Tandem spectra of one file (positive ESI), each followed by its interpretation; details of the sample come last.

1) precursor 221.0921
94.0656|3 117.9781|4 130.0652|26 [C9H8N+ (C2H5NO3 lost)] 132.0444|19 [C8H6NO+ (C3H7NO2 lost)] 157.0760|13 [C10H9N2+ (CH2O2 + H2O lost)] 158.0600|43 [C10H8NO+ (CH5NO2 lost)] 174.9846|2 175.0866|100 [C10H11N2O+ (CH2O2 lost)] 204.0656|4 221.0919|37 [C11H13N2O3+ precursor]
ID: Likely formula C11H12N2O3 ([M+H]+, ion C11H13N2O3+). Class: Indoles and derivatives. (p = 0.97). Retention 287 s.
Structure candidates for C11H12N2O3 [M+H]+, most likely first: Oxindolylalanine, NC(CC1C(=O)Nc2ccccc21)C(=O)O, p=0.38 | O=C(O)C1CC2c3ccccc3NOC2N1, p=0.04 | 2-(3-amino-2-oxo-3,4-dihydro-1H-quinolin-4-yl)acetic acid, NC1C(=O)Nc2ccccc2C1CC(=O)O, p=0.04 | O=C(O)C1CC2(O)c3ccccc3NC2N1, p=0.03 | none of these, p=0.51

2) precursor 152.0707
59.0499|14 92.0499|2 [C6H6N+ (C2H4O2 lost)] 93.0337|2 [C6H5O+ (C2H5NO lost)] 110.0603|98 [C6H8NO+ (C2H2O lost)] 111.0443|4 [C6H7O2+ (C2H3N lost)] 134.0601|3 [C8H8NO+ (H2O lost)] 152.0705|100 [C8H10NO2+ precursor]
ID: C8H9NO2, seen as [M+H]+. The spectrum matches Acetaminophen, CC(=O)Nc1ccc(O)cc1 (MSI level 2). Alternative with the same formula: 3-Acetamidophenol (CC(=O)Nc1cccc(O)c1). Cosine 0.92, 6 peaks. Retention 295 s.

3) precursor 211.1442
55.0186|1 55.0551|1 57.0708|1 67.0550|15 [C5H7+] 69.0707|1 70.0657|1 [C4H8N+] 71.0500|1 71.0860|1 81.0705|1 [C6H9+] 82.0658|23 [C5H8N+] 83.0499|1 83.0862|1 84.0814|16 [C5H10N+] 89.0602|2 91.0546|1 95.0496|2 [C6H7O+] 95.0859|2 [C7H11+] 100.0760|4 [C5H10NO+] 105.0697|1 109.0652|1 109.1014|1 110.0605|9 [C6H8NO+] 127.0869|1 133.0863|1 133.1012|1 147.1166|1 150.1276|7 [C10H16N+ (CH3NO2 lost)] 153.1023|1 165.1387|5 [C10H17N2+ (CH2O2 lost)] 167.0703|1 176.1075|1 183.1495|4 [C10H19N2O+ (CO lost)] 193.0858|1 193.1339|24 [C11H17N2O+ (H2O lost)] 195.1224|2 211.1441|100 [C11H19N2O2+ precursor]
ID: The ion is C11H19N2O2+. (p = 1.00). Retention 288 s.

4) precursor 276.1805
55.0551|3 60.0816|11 [C3H10N+] 69.0706|9 [C5H9+] 73.0655|2 84.9605|2 85.0290|100 [C4H5O2+] 97.0653|3 103.0394|7 [C4H7O3+] 115.0755|6 [C6H11O2+] 121.0286|24 [C7H5O2+] 144.1019|5 [C7H14NO2+] 145.0495|8 [C6H9O4+] 196.0344|3 199.0963|2 200.9850|14 217.1069|5 [C10H17O5+ (C3H9N lost)] 276.1804|87 [C13H26NO5+ precursor]
ID: [M+H]+ of CAR 6:0;O, C13H25NO5 (rule-based lipid annotation). Retention 296 s.

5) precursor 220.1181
57.0707|3 [C4H9+] 59.0500|3 [C3H7O+] 67.0550|2 [C5H7+] 69.0705|5 [C5H9+] 70.0296|3 [C3H4NO+] 72.0451|11 [C3H6NO+] 73.0291|3 [C3H5O2+] 85.0654|9 [C5H9O+] 87.0810|2 [C5H11O+] 90.0555|100 [C3H8NO2+] 95.0496|5 [C6H7O+] 98.0242|11 [C4H4NO2+] 100.0398|2 [C4H6NO2+] 103.0759|9 [C5H11O2+ from *C(O)C(C)(C)CO] 113.0600|3 [C6H9O2+] 116.0345|14 [C4H6NO3+ from *C(=O)NCCC(=O)O] 124.0758|13 [C7H10NO+ (C2H8O4 lost)] 142.0861|5 [C7H12NO2+ (C2H6O3 lost)] 160.0969|2 [C7H14NO3+ from *CNC(=O)C(O)C(C)(C)CO] 166.0859|2 [C9H12NO2+ (3 H2O lost)] 174.1124|3 [C8H16NO3+ (CH2O2 lost)] 184.0969|21 [C9H14NO3+ (2 H2O lost)] 202.1073|33 [C9H16NO4+ (H2O lost)] 220.1172|48 [C9H18NO5+ precursor]
ID: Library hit: pantothenic acid; C9H17NO5; [M+H]+; C(O)(C(=O)NCCC(=O)O)C(C)(C)CO. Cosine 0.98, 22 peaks. Retention 292 s.

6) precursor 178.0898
55.0550|5 [C4H7+] 58.0660|9 [C3H8N+] 61.0114|4 71.0499|3 88.0221|6 [C3H6NS+ (C4H10O2 lost)] 90.0378|5 [C3H8NS+ (C4H8O2 lost)] 91.0548|12 [C7H7+ (H9NO2S lost)] 101.0602|8 [C5H9O2+ (C2H7NS lost)] 108.0481|6 [C3H10NOS+ (C4H6O lost)] 114.0916|100 [C6H12NO+ (CH4OS lost)] 119.0493|19 132.0808|11 161.0630|9 [C7H13O2S+ (NH3 lost)] 178.0874|6
ID: Likely formula C7H15NO2S ([M+H]+, ion C7H16NO2S+). (p = 0.93). Retention 292 s.

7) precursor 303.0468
74.0066|9 [C2H4NS+] 96.0449|2 108.0448|3 109.0526|11 [C6H7NO+•] 120.0115|11 [C3H6NO2S+] 122.0273|3 140.0164|73 [C6H6NOS+] 142.0322|17 [C6H8NOS+] 143.9936|2 151.0630|7 152.0706|4 [C8H10NO2+] 170.1539|3 171.9884|88 [C6H6NOS2+] 182.0265|9 184.0426|79 [C8H10NO2S+] 213.9989|53 [C8H8NO2S2+ (C3H7NO2 lost)] 257.0409|34 303.0465|100 [C11H15N2O4S2+ precursor]
ID: Likely formula C11H14N2O4S2 ([M+H]+, ion C11H15N2O4S2+). Class: Carboxylic acids and derivatives. (p = 0.97). Retention 293 s.
Structure candidates for C11H14N2O4S2 [M+H]+, most likely first: CC(=O)Nc1ccc(O)cc1SSCC(N)C(=O)O (in silico), p=0.11 | CC(=O)Nc1ccc(O)c(SSCC(N)C(=O)O)c1 (in silico), p=0.09 | none of these, p=0.80

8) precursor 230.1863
98.0605|7 [C5H8NO+] 100.0762|6 [C5H10NO+] 125.1074|28 [C7H13N2+] 126.0915|100 [C7H12NO+] 143.1178|15 [C7H15N2O+ (C4H9NO lost)] 185.1284|98 [C9H17N2O2+ (C2H7N lost)]
ID: The ion is C11H24N3O2+. (p = 0.98). Retention 296 s.

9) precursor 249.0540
110.0604|25 [C6H8NO+] 152.0706|100 [C8H10NO2+ from *Oc1ccc(NC(C)=O)cc1] 226.0009|3 232.0272|78
ID: Best structure, with high confidence: Paracetamol sulfate, CC(=O)Nc1ccc(OS(=O)(=O)O)cc1 (C8H9NO5S, [M+NH4]+). (p = 0.96). Retention 293 s.
Structure candidates for C8H9NO5S [M+NH4]+, most likely first: Paracetamol sulfate, CC(=O)Nc1ccc(OS(=O)(=O)O)cc1, p=0.96 | none of these, p=0.04

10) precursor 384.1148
102.0922|3 136.0617|16 148.0618|5 162.0774|31 184.0733|5 188.0564|12 192.0516|14 206.0674|7 234.0617|10 [C8H12NO7+] 252.0727|100 384.1140|60 [C14H18N5O8+ precursor]
ID: Level 2: S-N6-succinyladenosine | C14H17N5O8 | [M+H]+ | O=C(O)CC(Nc1ncnc2c1ncn2C1OC(CO)C(O)C1O)C(=O)O. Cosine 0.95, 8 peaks. Retention 288 s.

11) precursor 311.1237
56.0501|2 84.0450|58 [C4H6NO+] 91.0546|8 [C7H7+ benzyl/tropylium] 95.0495|4 [C6H7O+ from *c1ccc(O)cc1] 119.0494|25 [C8H7O+] 123.0443|43 [C7H7O2+] 130.0499|13 [C5H8NO3+] 136.0757|90 [C8H10NO+ tyrosine immonium] 147.0441|20 [C9H7O2+] 165.0546|73 [C9H9O3+ from *C(Cc1ccc(O)cc1)C(=O)O] 182.0811|100 [C9H12NO3+] 202.0863|13 [C12H12NO2+] 248.0915|9 294.0966|9 311.1234|63 [C14H19N2O6+ precursor]
ID: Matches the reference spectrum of Glutamyltyrosine. Formula C14H18N2O6, ion [M+H]+, structure NC(CCC(O)=NC(Cc1ccc(O)cc1)C(=O)O)C(=O)O. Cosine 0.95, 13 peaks. Retention 287 s.

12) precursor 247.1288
69.0705|3 70.0294|29 [C3H4NO+] 72.0814|4 74.0243|22 [C2H4NO2+] 86.0970|100 [C5H12N+] 88.0398|14 [C3H6NO2+] 110.0240|3 132.1019|45 [C6H14NO2+] 155.1175|6 [C8H15N2O+ (C2H4O4 lost)] 166.0862|4 [C9H12NO2+ (CH7NO3 lost)] 183.1127|3 184.0970|3 201.1232|77 [C9H17N2O3+ (CH2O2 lost)] 212.0910|7 229.1181|6 247.1288|40 [C10H19N2O5+ precursor]
ID: Likely formula C10H18N2O5 ([M+H]+, ion C10H19N2O5+). (p = 0.99). Retention 295 s.
Structure candidates for C10H18N2O5 [M+H]+, most likely first: beta-Aspartylleucine, CC(C)CC(NC(=O)CC(N)C(=O)O)C(=O)O, p=0.43 | Asp-Ile, CCC(C)C(NC(=O)C(N)CC(=O)O)C(=O)O, p=0.03 | none of these, p=0.54

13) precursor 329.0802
56.0503|4 [C3H6N+] 72.0814|5 [C4H10N+] 84.0450|15 [C4H6NO+] 88.0398|14 [C3H6NO2+] 96.0447|3 130.0500|22 [C5H8NO3+] 140.0165|100 [C6H6NOS+] 152.0708|4 [C8H10NO2+] 153.0735|4 182.0270|46 [C8H8NO2S+] 200.0375|34 [C8H10NO3S+] 226.0009|6 249.0171|2 287.9838|5 305.9583|3 305.9949|4
ID: Likely formula C13H16N2O6S ([M+H]+, ion C13H17N2O6S+). (p = 0.98). Retention 292 s.
Structure candidates for C13H16N2O6S [M+H]+, most likely first: CC(=O)Nc1ccc(O)c(S(=O)CC(NC(C)=O)C(=O)O)c1 (in silico), p=0.14 | none of these, p=0.86

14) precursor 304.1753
57.0342|1 60.0816|13 [C3H10N+] 69.0706|11 [C5H9+] 73.0655|3 [C4H9O+] 79.0547|1 85.0289|59 [C4H5O2+] 86.0970|4 [C5H12N+] 97.0652|9 [C6H9O+] 113.0598|1 115.0756|7 [C6H11O2+] 125.0597|25 [C7H9O2+] 129.0547|9 [C6H9O3+] 143.0702|23 [C7H11O3+] 144.1017|3 [C7H14NO2+] 161.0808|8 [C7H13O4+] 227.0912|7 240.1340|1 245.1017|8 304.1750|100 [C14H26NO6+ precursor]
ID: Level 3: CAR 7:1;O2 | C14H25NO6 | [M+H]+. Retention 295 s.

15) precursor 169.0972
67.0548|1 70.0658|56 [C4H8N+ (C4H5NO2 lost)] 72.0451|7 [C3H6NO+ (C5H7NO lost)] 81.0705|2 95.0859|1 96.0813|2 [C6H10N+ (C2H3NO2 lost)] 98.0605|20 [C5H8NO+ (C3H5NO lost)] 109.0652|1 121.0843|2 128.0191|2 128.9509|4 141.1022|6 [C7H13N2O+ (CO lost)] 146.0300|1 146.9612|4 169.0971|100 [C8H13N2O2+ precursor]
ID: The ion is C8H13N2O2+. (p = 1.00). Retention 286 s.

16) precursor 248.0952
55.0549|2 71.0134|2 79.0549|27 [C6H7+] 81.0340|3 81.0707|4 83.0497|21 [C5H7O+] 95.0497|10 [C6H7O+] 107.0496|87 [C7H7O+] 109.0290|6 [C6H5O2+] 109.0651|2 111.0444|9 [C6H7O2+] 125.0598|13 [C7H9O2+] 135.0442|34 [C8H7O2+] 143.0161|6 [C6H7O2S+] 153.0546|18 [C8H9O3+ (C2H9NOS lost)] 157.0318|4 [C7H9O2S+ (C3H9NO2 lost)] 168.0655|3 171.0652|42 [C8H11O4+ (C2H7NS lost)] 231.0685|100 [C10H15O4S+ (NH3 lost)] 248.0948|23 [C10H18NO4S+ precursor]
ID: The ion is C10H18NO4S+. (p = 0.99). Retention 290 s.

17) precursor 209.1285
55.0550|2 59.0499|2 67.0551|4 [C5H7+] 70.0293|2 70.0659|2 74.0243|2 82.0656|2 83.0498|2 84.0814|74 [C5H10N+] 87.0445|3 89.0602|3 93.0701|2 94.0656|14 [C6H8N+] 95.0861|1 96.0811|3 98.0607|9 [C5H8NO+] 99.0080|2 103.0395|5 112.0759|3 118.0653|3 [C8H8N+ (C3H9NO2 lost)] 120.0444|3 [C7H6NO+ (C4H11NO lost)] 132.0443|2 133.0884|2 136.0758|6 [C8H10NO+ (C3H7NO lost)] 146.0600|9 [C9H8NO+ (C2H9NO lost)] 148.1120|27 [C10H14N+ (CH3NO2 lost)] 150.0539|2 150.0642|2 163.0973|2 165.1379|2 174.0546|5 181.1335|28 [C10H17N2O+ (CO lost)] 185.9696|3 192.0651|8 192.1022|2 209.1284|100 [C11H17N2O2+ precursor]
ID: The ion is C11H17N2O2+. (p = 0.93). Retention 291 s.

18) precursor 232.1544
60.0816|10 [C3H10N+] 85.0290|100 [C4H5O2+] 110.0604|2 152.0706|6 [C8H10NO2+ (C3H12O2 lost)] 173.0808|16 [C8H13O4+ (C3H9N lost)] 232.1542|48 [C11H22NO4+ precursor]
ID: Level 3: CAR 4:0 | C11H21NO4 | [M+H]+. The spectrum gives chain length, not branching or attachment site. Retention 291 s.

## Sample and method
Sample origin: Homo sapiens
Study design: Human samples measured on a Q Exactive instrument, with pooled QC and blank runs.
Method: Q Exactive
Dataset: data grenoble-08-06-2020-blabla
Repository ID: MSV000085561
